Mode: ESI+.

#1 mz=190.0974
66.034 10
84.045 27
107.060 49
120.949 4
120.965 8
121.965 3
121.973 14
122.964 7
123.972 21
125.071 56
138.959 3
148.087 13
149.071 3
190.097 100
Ion C10H12N3O+, likely [M+H]+ of C10H11N3O; structure open. Retention time: 6.5 min.
Peaks: 66.034: C4H4N+ | 84.045: C4H6NO+ | 107.060: C6H7N2+ | 125.071: C6H9N2O+ | 148.087: C8H10N3+ | 149.071: C8H9N2O+ | 190.097: C10H12N3O+ precursor
Possible structures for C10H11N3O [M+H]+ (probability): 0.20 Cc1cc(C)n2c(=O)cc(C)nc2n1 (in silico) | 0.80 none of these

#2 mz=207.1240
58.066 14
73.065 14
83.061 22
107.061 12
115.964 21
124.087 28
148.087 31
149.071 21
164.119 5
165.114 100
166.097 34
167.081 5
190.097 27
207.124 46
Ion formula C10H15N4O+; adduct and structure open. Retention time: 7.8 min.
Peaks: 58.066: C3H8N+ | 73.065: C4H9O+ | 83.061: C4H7N2+ | 107.061: C6H7N2+ | 124.087: C6H10N3+ | 148.087: C8H10N3+ | 149.071: C8H9N2O+ | 164.119: C9H14N3+ | 165.114: C8H13N4+ | 166.097: C8H12N3O+ | 190.097: C10H12N3O+ | 207.124: C10H15N4O+ precursor

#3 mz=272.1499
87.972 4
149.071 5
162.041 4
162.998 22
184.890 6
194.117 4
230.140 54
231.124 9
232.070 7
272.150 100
Ion formula C14H18N5O+; adduct and structure open. Another ion of the same compound would help confirm this. Retention time: 7.8 min.
Peaks: 149.071: C8H9N2O+ | 162.041: C6H4N5O+ | 230.140: C12H16N5+ | 231.124: C12H15N4O+ | 272.150: C14H18N5O+ precursor

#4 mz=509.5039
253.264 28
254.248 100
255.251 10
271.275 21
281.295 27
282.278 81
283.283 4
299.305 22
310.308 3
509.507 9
Ion C32H65N2O2+, likely [M+H]+ of C32H64N2O2; structure open. Retention time: 7.3 min.
Peaks: 253.264: C16H33N2+ | 254.248: C16H32NO+ | 271.275: C16H35N2O+ | 281.295: C18H37N2+ | 282.278: C18H36NO+ | 299.305: C18H39N2O+ | 509.507: C32H65N2O2+ precursor
Possible structures for C32H64N2O2 [M+H]+ (probability): 0.50 N-[2-(tetradecanoylamino)ethyl]hexadecanamide, CCCCCCCCCCCCCCCC(=O)NCCNC(=O)CCCCCCCCCCCCC | 0.50 none of these

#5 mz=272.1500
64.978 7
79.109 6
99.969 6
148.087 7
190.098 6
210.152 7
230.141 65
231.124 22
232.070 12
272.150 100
Ion formula C14H18N5O+; adduct and structure open. Another ion of the same compound would help confirm this. Retention time: 7.2 min.
Peaks: 148.087: C8H10N3+ | 190.098: C10H12N3O+ | 230.141: C12H16N5+ | 231.124: C12H15N4O+ | 272.150: C14H18N5O+ precursor

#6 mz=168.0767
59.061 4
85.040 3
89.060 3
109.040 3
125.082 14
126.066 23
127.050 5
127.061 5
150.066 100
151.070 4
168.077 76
Ion C7H10N3O2+, likely [M+H]+ of C7H9N3O2; structure open. Retention time: 6.5 min.
Peaks: 59.061: C2H7N2+ | 126.066: C5H8N3O+ | 127.050: C5H7N2O2+ | 150.066: C7H8N3O+ | 168.077: C7H10N3O2+ precursor
Possible structures for C7H9N3O2 [M+H]+ (probability): 0.06 N-(6-methoxypyrimidin-4-yl)acetamide, COc1cc(NC(C)=O)ncn1 | 0.04 CC(=O)c1c(N)nc(C)[nH]c1=O (in silico) | 0.03 N-(2-methyl-6-oxo-1H-pyrimidin-4-yl)acetamide, CC(=O)Nc1cc(=O)[nH]c(C)n1 (in silico) | 0.87 none of these

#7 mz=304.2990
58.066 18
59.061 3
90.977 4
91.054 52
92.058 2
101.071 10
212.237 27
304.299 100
[M]+ of C21H38N: Benzododecinium, CCCCCCCCCCCC[N+](C)(C)Cc1ccccc1, or an isomer much like it. Retention time: 8.2 min.
Peaks: 58.066: C3H8N+ | 91.054: C7H7+ | 212.237: C14H30N+ | 304.299: C21H38N+ precursor
Possible structures for C21H38N [M]+ (probability): 0.49 Benzododecinium, CCCCCCCCCCCC[N+](C)(C)Cc1ccccc1 | 0.51 none of these

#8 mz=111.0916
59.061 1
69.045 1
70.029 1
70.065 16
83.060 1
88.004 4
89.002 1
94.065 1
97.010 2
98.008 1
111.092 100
Ion formula C6H11N2+; adduct and structure open. Retention time: 8.0 min.
Peaks: 69.045: C3H5N2+ | 70.065: C4H8N+ | 83.060: C4H7N2+ | 111.092: C6H11N2+ precursor

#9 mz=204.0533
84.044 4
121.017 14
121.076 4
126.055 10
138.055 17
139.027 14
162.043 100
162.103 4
Ion formula C8H11KN3O+; adduct and structure open. Another ion of the same compound would help confirm this. Retention time: 7.0 min.
Peaks: 121.017: C4H6KN2+ | 139.027: C4H8KN2O+ | 162.043: C6H9KN3+

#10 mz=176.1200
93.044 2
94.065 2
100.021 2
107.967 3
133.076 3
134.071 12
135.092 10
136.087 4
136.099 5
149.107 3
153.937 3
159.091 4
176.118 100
Ion formula C10H14N3+; adduct and structure open. Retention time: 7.3 min.
Peaks: 93.044: C5H5N2+ | 94.065: C6H8N+ | 133.076: C8H9N2+ | 134.071: C7H8N3+ | 135.092: C8H11N2+ | 136.087: C7H10N3+ | 136.099: C8H12N2+• | 149.107: C9H13N2+ | 159.091: C10H11N2+ | 176.118: C10H14N3+ precursor

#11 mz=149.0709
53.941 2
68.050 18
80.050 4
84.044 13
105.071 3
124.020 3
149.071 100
Ion formula C8H9N2O+; adduct and structure open. Retention time: 6.5 min.
Peaks: 68.050: C4H6N+ | 80.050: C5H6N+ | 84.044: C4H6NO+ | 149.071: C8H9N2O+ precursor

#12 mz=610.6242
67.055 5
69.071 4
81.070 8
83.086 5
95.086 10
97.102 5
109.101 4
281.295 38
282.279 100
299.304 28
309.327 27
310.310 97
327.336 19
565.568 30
Ion formula C38H80N3O2+; adduct and structure open. Another ion of the same compound would help confirm this. Retention time: 6.9 min.
Peaks: 67.055: C5H7+ | 69.071: C5H9+ | 81.070: C6H9+ | 83.086: C6H11+ | 95.086: C7H11+ | 97.102: C7H13+ | 109.101: C8H13+ | 281.295: C18H37N2+ | 282.279: C18H36NO+ | 299.304: C18H39N2O+ | 309.327: C20H41N2+ | 310.310: C20H40NO+ | 327.336: C20H43N2O+ | 565.568: C36H73N2O2+

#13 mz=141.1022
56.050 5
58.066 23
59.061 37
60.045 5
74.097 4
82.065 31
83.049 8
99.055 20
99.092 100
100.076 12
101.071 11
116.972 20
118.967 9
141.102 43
Ion formula C7H13N2O+; adduct and structure open. Retention time: 7.9 min.
Peaks: 56.050: C3H6N+ | 58.066: C3H8N+ | 59.061: C2H7N2+ | 60.045: C2H6NO+ | 74.097: C4H12N+ | 82.065: C5H8N+ | 83.049: C5H7O+ | 99.055: C4H7N2O+ | 99.092: C5H11N2+ | 100.076: C5H10NO+ | 101.071: C4H9N2O+ | 141.102: C7H13N2O+ precursor

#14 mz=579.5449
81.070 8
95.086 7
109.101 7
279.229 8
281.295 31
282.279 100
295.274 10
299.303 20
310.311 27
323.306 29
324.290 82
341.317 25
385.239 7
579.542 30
Ion C36H71N2O3+, likely [M+H]+ of C36H70N2O3; structure open. Retention time: 6.6 min.
Peaks: 81.070: C6H9+ | 95.086: C7H11+ | 109.101: C8H13+ | 281.295: C18H37N2+ | 282.279: C18H36NO+ | 295.274: C18H35N2O+ | 310.311: C20H40NO+ | 323.306: C20H39N2O+ | 324.290: C20H38NO2+ | 341.317: C20H41N2O2+ | 579.542: C36H71N2O3+ precursor
Possible structures for C36H70N2O3 [M+H]+ (probability): 0.22 CCCCCCCCCCCCCCCC(=O)NCCN(C(C)=O)C(=O)CCCCCCCCCCCCCCC (in silico) | 0.78 none of these

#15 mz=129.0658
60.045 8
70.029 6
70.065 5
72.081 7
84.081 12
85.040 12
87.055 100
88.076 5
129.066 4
Ion formula C5H9N2O2+; adduct and structure open. Retention time: 6.5 min.
Peaks: 60.045: C2H6NO+ | 70.029: C3H4NO+ | 70.065: C4H8N+ | 85.040: C3H5N2O+ | 87.055: C3H7N2O+ | 129.066: C5H9N2O2+ precursor

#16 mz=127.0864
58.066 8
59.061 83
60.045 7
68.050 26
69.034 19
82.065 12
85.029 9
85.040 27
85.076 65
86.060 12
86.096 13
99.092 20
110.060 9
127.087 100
Ion formula C6H11N2O+; adduct and structure open. Retention time: 7.5 min.
Peaks: 58.066: C3H8N+ | 59.061: C2H7N2+ | 60.045: C2H6NO+ | 68.050: C4H6N+ | 69.034: C4H5O+ | 82.065: C5H8N+ | 85.040: C3H5N2O+ | 85.076: C4H9N2+ | 86.060: C4H8NO+ | 99.092: C5H11N2+ | 110.060: C6H8NO+ | 127.087: C6H11N2O+ precursor

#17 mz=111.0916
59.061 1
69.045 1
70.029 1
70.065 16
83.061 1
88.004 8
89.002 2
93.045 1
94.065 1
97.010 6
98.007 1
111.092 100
Ion formula C6H11N2+; adduct and structure open. Retention time: 7.7 min.
Peaks: 59.061: C2H7N2+ | 69.045: C3H5N2+ | 70.065: C4H8N+ | 83.061: C4H7N2+ | 94.065: C6H8N+ | 111.092: C6H11N2+ precursor

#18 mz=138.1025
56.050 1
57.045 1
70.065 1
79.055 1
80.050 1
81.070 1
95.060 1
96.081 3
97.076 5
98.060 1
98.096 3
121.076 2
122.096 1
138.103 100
Ion formula C7H12N3+; adduct and structure open. Retention time: 8.2 min.
Peaks: 56.050: C3H6N+ | 57.045: C2H5N2+ | 70.065: C4H8N+ | 79.055: C6H7+ | 80.050: C5H6N+ | 81.070: C6H9+ | 95.060: C5H7N2+ | 96.081: C6H10N+ | 97.076: C5H9N2+ | 98.096: C6H12N+ | 121.076: C7H9N2+ | 138.103: C7H12N3+ precursor

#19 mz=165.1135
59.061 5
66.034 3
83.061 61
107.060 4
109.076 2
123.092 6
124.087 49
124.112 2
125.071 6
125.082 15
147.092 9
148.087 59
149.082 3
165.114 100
Ion formula C8H13N4+; adduct and structure open. Retention time: 8.2 min.
Peaks: 59.061: C2H7N2+ | 66.034: C4H4N+ | 83.061: C4H7N2+ | 107.060: C6H7N2+ | 123.092: C7H11N2+ | 124.087: C6H10N3+ | 125.082: C5H9N4+ | 148.087: C8H10N3+ | 149.082: C7H9N4+ | 165.114: C8H13N4+ precursor

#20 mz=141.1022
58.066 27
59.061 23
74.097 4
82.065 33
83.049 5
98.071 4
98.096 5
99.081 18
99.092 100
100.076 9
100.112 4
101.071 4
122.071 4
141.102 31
Ion formula C7H13N2O+; adduct and structure open. Retention time: 8.2 min.
Peaks: 58.066: C3H8N+ | 59.061: C2H7N2+ | 82.065: C5H8N+ | 83.049: C5H7O+ | 98.096: C6H12N+ | 99.081: C6H11O+ | 99.092: C5H11N2+ | 100.076: C5H10NO+ | 141.102: C7H13N2O+ precursor

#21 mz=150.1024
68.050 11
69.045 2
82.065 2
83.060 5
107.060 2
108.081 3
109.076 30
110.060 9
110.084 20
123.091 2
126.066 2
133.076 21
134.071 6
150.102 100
Ion formula C8H12N3+; adduct and structure open. Retention time: 7.3 min.
Peaks: 68.050: C4H6N+ | 69.045: C3H5N2+ | 82.065: C5H8N+ | 83.060: C4H7N2+ | 107.060: C6H7N2+ | 108.081: C7H10N+ | 109.076: C6H9N2+ | 123.091: C7H11N2+ | 133.076: C8H9N2+ | 134.071: C7H8N3+ | 150.102: C8H12N3+ precursor

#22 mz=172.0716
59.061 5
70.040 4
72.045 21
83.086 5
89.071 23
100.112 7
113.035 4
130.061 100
Ion C6H10N3O3+, likely [M+H]+ of C6H9N3O3; structure open. Retention time: 7.2 min.
Peaks: 59.061: C2H7N2+ | 72.045: C3H6NO+ | 89.071: C3H9N2O+ | 130.061: C4H8N3O2+
Possible structures for C6H9N3O3 [M+H]+ (probability): 0.09 CC(=O)NC1CNC(=O)NC1=O (in silico) | 0.08 N-(4-methyl-2,5-dioxoimidazolidin-4-yl)acetamide, CC(=O)NC1(C)NC(=O)NC1=O | 0.07 N-[(2,5-dioxoimidazolidin-4-yl)methyl]acetamide, CC(=O)NCC1NC(=O)NC1=O | 0.05 N-(3-methyl-2,5-dioxoimidazolidin-4-yl)acetamide, CC(=O)NC1C(=O)NC(=O)N1C | 0.71 none of these

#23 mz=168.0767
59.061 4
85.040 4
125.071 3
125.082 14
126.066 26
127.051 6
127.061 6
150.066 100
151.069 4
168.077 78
Ion C7H10N3O2+, likely [M+H]+ of C7H9N3O2; structure open. Retention time: 6.8 min.
Peaks: 59.061: C2H7N2+ | 126.066: C5H8N3O+ | 150.066: C7H8N3O+ | 168.077: C7H10N3O2+ precursor
Possible structures for C7H9N3O2 [M+H]+ (probability): 0.06 N-(6-methoxypyrimidin-4-yl)acetamide, COc1cc(NC(C)=O)ncn1 | 0.04 CC(=O)c1c(N)nc(C)[nH]c1=O (in silico) | 0.03 N-(2-methyl-6-oxo-1H-pyrimidin-4-yl)acetamide, CC(=O)Nc1cc(=O)[nH]c(C)n1 (in silico) | 0.87 none of these

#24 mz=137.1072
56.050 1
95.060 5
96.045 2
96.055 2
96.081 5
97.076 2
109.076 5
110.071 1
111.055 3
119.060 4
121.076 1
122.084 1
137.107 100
Ion formula C8H13N2+; adduct and structure open. Retention time: 7.2 min.
Peaks: 56.050: C3H6N+ | 95.060: C5H7N2+ | 96.081: C6H10N+ | 97.076: C5H9N2+ | 109.076: C6H9N2+ | 121.076: C7H9N2+ | 122.084: C7H10N2+• | 137.107: C8H13N2+ precursor

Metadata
Source given for the study: environmental samples
Acquired on: Q Exactive
Preparation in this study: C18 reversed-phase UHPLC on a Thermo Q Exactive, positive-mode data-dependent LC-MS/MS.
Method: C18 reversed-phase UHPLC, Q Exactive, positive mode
Project: EMP 500 Metabolomics
